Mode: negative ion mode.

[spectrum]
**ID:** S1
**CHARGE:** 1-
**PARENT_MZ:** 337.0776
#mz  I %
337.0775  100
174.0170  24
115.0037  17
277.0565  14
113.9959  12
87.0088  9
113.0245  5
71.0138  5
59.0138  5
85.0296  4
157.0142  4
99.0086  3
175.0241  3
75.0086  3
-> C12H18O11, seen as [M-H]-. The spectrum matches ascorbyl glucoside, O=C1OC(C(O)CO)C(O)=C1OC1OC(CO)C(O)C(O)C1O (MSI level 2). A positional isomer or stereoisomer could give the same spectrum. Collision energy 27.5.
Assigned peaks: 59.0138 C2H3O2-; 71.0138 C3H3O2-; 75.0086 C2H3O3-; 85.0296 C4H5O2-; 87.0088 C3H3O3-; 99.0086 C4H3O3-; 113.0245 C5H5O3-; 113.9959 C4H2O4-•; 115.0037 C4H3O4-; 157.0142 C6H5O5- (loss of C6H12O6); 174.0170 C6H6O6-•; 277.0565 C10H13O9- (loss of C2H4O2); 337.0775 C12H17O11- precursor

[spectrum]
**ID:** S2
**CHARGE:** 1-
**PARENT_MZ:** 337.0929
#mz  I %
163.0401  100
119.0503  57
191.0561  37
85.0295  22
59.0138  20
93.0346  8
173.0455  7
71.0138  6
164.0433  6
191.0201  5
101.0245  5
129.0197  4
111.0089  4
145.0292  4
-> Formula C16H18O8, ion [M-H]-. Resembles 1,3,4-trihydroxy-5-[(E)-3-(4-hydroxyphenyl)prop-2-enoyl]oxycyclohexane-1-carboxylic acid (O=C(C=Cc1ccc(O)cc1)OC1CC(O)(C(=O)O)CC(O)C1O) but not peak for peak; possibly an isomer. Collision energy 27.5.
Assigned peaks: 85.0295 C4H5O2-; 93.0346 C6H5O-; 119.0503 C8H7O-; 163.0401 C9H7O3- (loss of C7H10O5); 173.0455 C7H9O5- (loss of C9H8O3); 191.0561 C7H11O6- (loss of C9H6O2)

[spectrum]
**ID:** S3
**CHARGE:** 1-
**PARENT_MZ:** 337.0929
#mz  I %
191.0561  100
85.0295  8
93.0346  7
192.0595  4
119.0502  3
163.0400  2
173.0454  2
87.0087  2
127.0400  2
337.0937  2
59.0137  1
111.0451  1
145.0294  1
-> C16H18O8, [M-H]-: 1,3,4-trihydroxy-5-[(E)-3-(4-hydroxyphenyl)prop-2-enoyl]oxycyclohexane-1-carboxylic acid or an isomer (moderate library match). O=C(C=Cc1ccc(O)cc1)OC1CC(O)(C(=O)O)CC(O)C1O. Collision energy 27.5.
Assigned peaks: 93.0346 C6H5O-; 111.0451 C6H7O2-; 163.0400 C9H7O3- (loss of C7H10O5); 173.0454 C7H9O5- (loss of C9H8O3); 191.0561 C7H11O6- (loss of C9H6O2); 337.0937 C16H17O8- precursor

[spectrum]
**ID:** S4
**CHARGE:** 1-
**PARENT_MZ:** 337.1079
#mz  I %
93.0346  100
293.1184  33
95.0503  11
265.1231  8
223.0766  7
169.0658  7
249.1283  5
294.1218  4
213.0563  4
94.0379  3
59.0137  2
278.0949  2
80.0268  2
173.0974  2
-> Likely formula C20H18O5 ([M-H]-, ion C20H17O5-). Collision energy 27.5.
Assigned peaks: 93.0346 C6H5O-; 95.0503 C6H7O-; 169.0658 C12H9O- (loss of C8H8O4); 223.0766 C15H11O2- (loss of C5H6O3); 249.1283 C18H17O- (loss of C2O4); 265.1231 C18H17O2- (loss of C2O3); 293.1184 C19H17O3- (loss of CO2)

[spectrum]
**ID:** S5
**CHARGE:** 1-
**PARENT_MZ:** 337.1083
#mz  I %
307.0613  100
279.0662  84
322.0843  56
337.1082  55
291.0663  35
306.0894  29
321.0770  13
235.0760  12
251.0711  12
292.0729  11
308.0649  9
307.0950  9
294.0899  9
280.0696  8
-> Likely formula C20H18O5 ([M-H]-, ion C20H17O5-). Collision energy 27.5.
Assigned peaks: 251.0711 C16H11O3- (loss of C4H6O2); 279.0662 C17H11O4- (loss of C3H6O); 291.0663 C18H11O4- (loss of C2H6O); 307.0613 C18H11O5- (loss of C2H6); 321.0770 C19H13O5- (loss of CH4); 337.1082 C20H17O5- precursor

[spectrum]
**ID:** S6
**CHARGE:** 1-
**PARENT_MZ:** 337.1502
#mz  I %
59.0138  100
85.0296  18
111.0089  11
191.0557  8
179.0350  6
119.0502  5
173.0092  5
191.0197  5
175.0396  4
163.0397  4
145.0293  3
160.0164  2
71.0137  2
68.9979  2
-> Composition C14H25O9-; not identified further. Collision energy 27.5.
Assigned peaks: 59.0138 C2H3O2-; 85.0296 C4H5O2-; 111.0089 C5H3O3-; 119.0502 C8H7O-; 173.0092 C6H5O6- (loss of C8H20O3); 179.0350 C9H7O4- (loss of C5H18O5); 191.0197 C6H7O7- (loss of C8H18O2); 191.0557 C7H11O6- (loss of C7H14O3)

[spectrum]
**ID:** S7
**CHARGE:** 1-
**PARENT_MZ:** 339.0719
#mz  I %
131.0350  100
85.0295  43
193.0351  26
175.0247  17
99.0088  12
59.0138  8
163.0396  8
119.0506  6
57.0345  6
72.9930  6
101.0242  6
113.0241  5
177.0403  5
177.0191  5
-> Likely formula C15H16O9 ([M-H]-, ion C15H15O9-). Collision energy 27.5.
Assigned peaks: 57.0345 C3H5O-; 59.0138 C2H3O2-; 72.9930 C2HO3-; 85.0295 C4H5O2-; 99.0088 C4H3O3-; 101.0242 C4H5O3-; 113.0241 C5H5O3-; 119.0506 C8H7O-; 131.0350 C5H7O4-; 163.0396 C9H7O3- (loss of C6H8O6); 175.0247 C6H7O6- (loss of C9H8O3); 177.0191 C9H5O4- (loss of C6H10O5); 177.0403 C6H9O6- (loss of C9H6O3); 193.0351 C6H9O7- (loss of C9H6O2)

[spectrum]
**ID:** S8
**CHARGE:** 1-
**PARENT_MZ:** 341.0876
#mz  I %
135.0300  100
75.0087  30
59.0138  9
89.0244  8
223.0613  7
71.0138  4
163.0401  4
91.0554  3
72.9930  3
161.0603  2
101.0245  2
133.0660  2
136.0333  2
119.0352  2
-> C15H17O9- fits the precursor and fragments; [M-H]- of C15H18O9. Structure not assigned. Collision energy 27.5.
Assigned peaks: 59.0138 C2H3O2-; 75.0087 C2H3O3-; 89.0244 C3H5O3-; 135.0300 C4H7O5-; 223.0613 C11H11O5- (loss of C4H6O4)

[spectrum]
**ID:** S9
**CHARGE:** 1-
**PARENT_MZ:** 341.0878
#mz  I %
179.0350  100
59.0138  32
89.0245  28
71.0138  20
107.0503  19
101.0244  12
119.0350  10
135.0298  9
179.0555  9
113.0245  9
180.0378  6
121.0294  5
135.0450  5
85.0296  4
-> Likely formula C15H18O9 ([M-H]-, ion C15H17O9-). Collision energy 27.5.
Assigned peaks: 59.0138 C2H3O2-; 71.0138 C3H3O2-; 89.0245 C3H5O3-; 101.0244 C4H5O3-; 107.0503 C7H7O-; 113.0245 C5H5O3-; 119.0350 C4H7O4-; 121.0294 C7H5O2-; 135.0298 C4H7O5-; 135.0450 C8H7O2-; 179.0350 C9H7O4- (loss of C6H10O5)

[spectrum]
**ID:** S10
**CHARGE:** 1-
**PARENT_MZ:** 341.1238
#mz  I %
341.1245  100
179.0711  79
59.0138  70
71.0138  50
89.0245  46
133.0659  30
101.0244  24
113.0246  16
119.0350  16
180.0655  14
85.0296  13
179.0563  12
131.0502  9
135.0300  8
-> Likely formula C16H22O8 ([M-H]-, ion C16H21O8-). Collision energy 27.5.
Assigned peaks: 59.0138 C2H3O2-; 71.0138 C3H3O2-; 85.0296 C4H5O2-; 89.0245 C3H5O3-; 101.0244 C4H5O3-; 113.0246 C5H5O3-; 119.0350 C4H7O4-; 131.0502 C9H7O-; 133.0659 C9H9O-; 135.0300 C4H7O5-; 179.0563 C6H11O6- (loss of C10H10O2); 179.0711 C10H11O3- (loss of C6H10O5); 341.1245 C16H21O8- precursor

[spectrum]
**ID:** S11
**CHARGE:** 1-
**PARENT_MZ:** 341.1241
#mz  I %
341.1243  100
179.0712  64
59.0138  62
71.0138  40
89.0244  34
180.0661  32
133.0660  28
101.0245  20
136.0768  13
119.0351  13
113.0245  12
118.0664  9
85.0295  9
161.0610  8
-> Likely formula C16H22O8 ([M-H]-, ion C16H21O8-). Collision energy 27.5.
Assigned peaks: 59.0138 C2H3O2-; 71.0138 C3H3O2-; 85.0295 C4H5O2-; 89.0244 C3H5O3-; 101.0245 C4H5O3-; 113.0245 C5H5O3-; 119.0351 C4H7O4-; 133.0660 C9H9O-; 161.0610 C10H9O2- (loss of C6H12O6); 179.0712 C10H11O3- (loss of C6H10O5); 341.1243 C16H21O8- precursor

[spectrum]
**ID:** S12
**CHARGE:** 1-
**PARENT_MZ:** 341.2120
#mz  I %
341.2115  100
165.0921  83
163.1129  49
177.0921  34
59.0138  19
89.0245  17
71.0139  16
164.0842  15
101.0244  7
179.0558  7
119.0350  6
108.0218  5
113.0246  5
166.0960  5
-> Ion formula probably C22H29O3-. Collision energy 27.5.
Assigned peaks: 59.0138 C2H3O2-; 71.0139 C3H3O2-; 89.0245 C3H5O3-; 101.0244 C4H5O3-; 113.0246 C5H5O3-; 163.1129 C11H15O- (loss of C11H14O2); 164.0842 C10H12O2-•; 165.0921 C10H13O2- (loss of C12H16O); 177.0921 C11H13O2- (loss of C11H16O); 341.2115 C22H29O3- precursor

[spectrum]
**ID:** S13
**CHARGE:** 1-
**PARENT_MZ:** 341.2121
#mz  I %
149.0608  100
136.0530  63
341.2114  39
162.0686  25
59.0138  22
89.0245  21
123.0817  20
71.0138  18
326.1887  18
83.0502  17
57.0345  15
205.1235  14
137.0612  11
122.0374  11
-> Likely formula C22H30O3 ([M-H]-, ion C22H29O3-). Collision energy 27.5.
Assigned peaks: 57.0345 C3H5O-; 59.0138 C2H3O2-; 71.0138 C3H3O2-; 83.0502 C5H7O-; 89.0245 C3H5O3-; 122.0374 C7H6O2-•; 123.0817 C8H11O-; 136.0530 C8H8O2-•; 137.0612 C8H9O2-; 149.0608 C9H9O2- (loss of C13H20O); 162.0686 C10H10O2-•; 205.1235 C13H17O2- (loss of C9H12O); 326.1887 C21H26O3-•; 341.2114 C22H29O3- precursor

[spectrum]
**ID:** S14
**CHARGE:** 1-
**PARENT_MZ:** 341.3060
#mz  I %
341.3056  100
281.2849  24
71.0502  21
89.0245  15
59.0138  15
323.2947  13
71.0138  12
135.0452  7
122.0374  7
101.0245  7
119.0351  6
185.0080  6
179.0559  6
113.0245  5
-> Composition C21H41O3-; not identified further. Collision energy 27.5.
Assigned peaks: 59.0138 C2H3O2-; 71.0138 C3H3O2-; 71.0502 C4H7O-; 89.0245 C3H5O3-; 101.0245 C4H5O3-; 281.2849 C19H37O- (loss of C2H4O2); 341.3056 C21H41O3- precursor

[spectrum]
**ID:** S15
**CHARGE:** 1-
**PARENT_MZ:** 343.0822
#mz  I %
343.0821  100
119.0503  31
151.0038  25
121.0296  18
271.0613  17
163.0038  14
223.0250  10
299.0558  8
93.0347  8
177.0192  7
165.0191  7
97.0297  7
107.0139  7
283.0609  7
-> Composition C18H15O7-; not identified further. Collision energy 27.5.
Assigned peaks: 93.0347 C6H5O-; 97.0297 C5H5O2-; 119.0503 C8H7O-; 121.0296 C7H5O2-; 165.0191 C8H5O4- (loss of C10H10O3); 177.0192 C9H5O4- (loss of C9H10O3); 223.0250 C10H7O6- (loss of C8H8O); 271.0613 C15H11O5- (loss of C3H4O2); 343.0821 C18H15O7- precursor

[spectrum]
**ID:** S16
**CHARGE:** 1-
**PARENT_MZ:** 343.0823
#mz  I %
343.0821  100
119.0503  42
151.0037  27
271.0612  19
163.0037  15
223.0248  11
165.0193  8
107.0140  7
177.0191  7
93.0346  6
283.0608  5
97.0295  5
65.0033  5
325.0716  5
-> Composition C18H15O7-; not identified further. Collision energy 27.5.
Assigned peaks: 65.0033 C4HO-; 93.0346 C6H5O-; 97.0295 C5H5O2-; 119.0503 C8H7O-; 165.0193 C8H5O4- (loss of C10H10O3); 177.0191 C9H5O4- (loss of C9H10O3); 223.0248 C10H7O6- (loss of C8H8O); 271.0612 C15H11O5- (loss of C3H4O2); 325.0716 C18H13O6- (loss of H2O); 343.0821 C18H15O7- precursor

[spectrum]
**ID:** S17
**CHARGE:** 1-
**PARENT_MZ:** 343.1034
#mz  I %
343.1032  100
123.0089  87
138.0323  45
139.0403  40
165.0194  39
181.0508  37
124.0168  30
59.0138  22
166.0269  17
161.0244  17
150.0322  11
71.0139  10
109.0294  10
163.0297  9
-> Likely formula C15H20O9 ([M-H]-, ion C15H19O9-). Class: Organooxygen compounds. Collision energy 27.5.
Assigned peaks: 59.0138 C2H3O2-; 71.0139 C3H3O2-; 109.0294 C6H5O2-; 124.0168 C6H4O3-•; 138.0323 C7H6O3-•; 139.0403 C7H7O3-; 150.0322 C8H6O3-•; 161.0244 C9H5O3- (loss of C6H14O6); 165.0194 C8H5O4- (loss of C7H14O5); 166.0269 C8H6O4-•; 181.0508 C9H9O4- (loss of C6H10O5); 343.1032 C15H19O9- precursor
Possible structures for C15H20O9 [M-H]- (probability): COc1cc(OC2OC(COC(C)=O)C(O)C(O)C2O)ccc1O (in silico), p=0.08; COc1cc(O)ccc1OC1OC(COC(C)=O)C(O)C(O)C1O (in silico), p=0.05; COc1cc(OC2OC(CO)C(O)C(O)C2OC(C)=O)ccc1O (in silico), p=0.03; none of these, p=0.84

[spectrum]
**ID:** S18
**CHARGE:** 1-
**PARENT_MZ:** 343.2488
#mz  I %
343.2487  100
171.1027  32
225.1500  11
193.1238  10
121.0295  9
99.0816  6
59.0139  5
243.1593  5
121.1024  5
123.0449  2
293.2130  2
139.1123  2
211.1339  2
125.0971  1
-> Likely formula C19H36O5 ([M-H]-, ion C19H35O5-). Collision energy 27.5.
Assigned peaks: 59.0139 C2H3O2-; 99.0816 C6H11O-; 121.0295 C7H5O2-; 121.1024 C9H13-; 123.0449 C7H7O2-; 125.0971 C8H13O-; 139.1123 C9H15O-; 171.1027 C9H15O3- (loss of C10H20O2); 211.1339 C12H19O3- (loss of C7H16O2); 225.1500 C13H21O3- (loss of C6H14O2); 293.2130 C18H29O3- (loss of CH6O2); 343.2487 C19H35O5- precursor
Possible structures for C19H36O5 [M-H]- (probability): 9,13-dihydroxy-12-methoxyoctadec-10-enoic acid, CCCCCC(O)C(C=CC(O)CCCCCCCC(=O)O)OC, p=0.30; 9,13-dihydroxy-10-methoxyoctadec-11-enoic acid, CCCCCC(O)C=CC(OC)C(O)CCCCCCCC(=O)O, p=0.05; 12,13-dihydroxy-11-methoxy-9-octadecenoic acid, CCCCCC(O)C(O)C(C=CCCCCCCCC(=O)O)OC, p=0.04; none of these, p=0.61

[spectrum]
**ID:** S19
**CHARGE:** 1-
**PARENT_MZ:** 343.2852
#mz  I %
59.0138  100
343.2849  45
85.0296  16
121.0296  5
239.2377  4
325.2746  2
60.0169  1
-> Likely formula C20H40O4 ([M-H]-, ion C20H39O4-). Class: Fatty Acyls. Collision energy 27.5.
Assigned peaks: 59.0138 C2H3O2-; 85.0296 C4H5O2-; 343.2849 C20H39O4- precursor
Possible structures for C20H40O4 [M-H]- (probability): CCCCCCCCCCCCCCCC(O)CC(O)CC(=O)O (in silico), p=0.15; none of these, p=0.85

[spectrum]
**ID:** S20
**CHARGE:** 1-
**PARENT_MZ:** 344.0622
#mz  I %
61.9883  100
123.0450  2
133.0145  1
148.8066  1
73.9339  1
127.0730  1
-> Precursor ion composition C13H14NO10-; no structure assigned. Collision energy 27.5.

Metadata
Species named by the depositors: Arundina graminifolia
MS platform: Q Exactive
Title: Reference metabolome of Arundina graminifolia, several tissues, redundant spectra removed
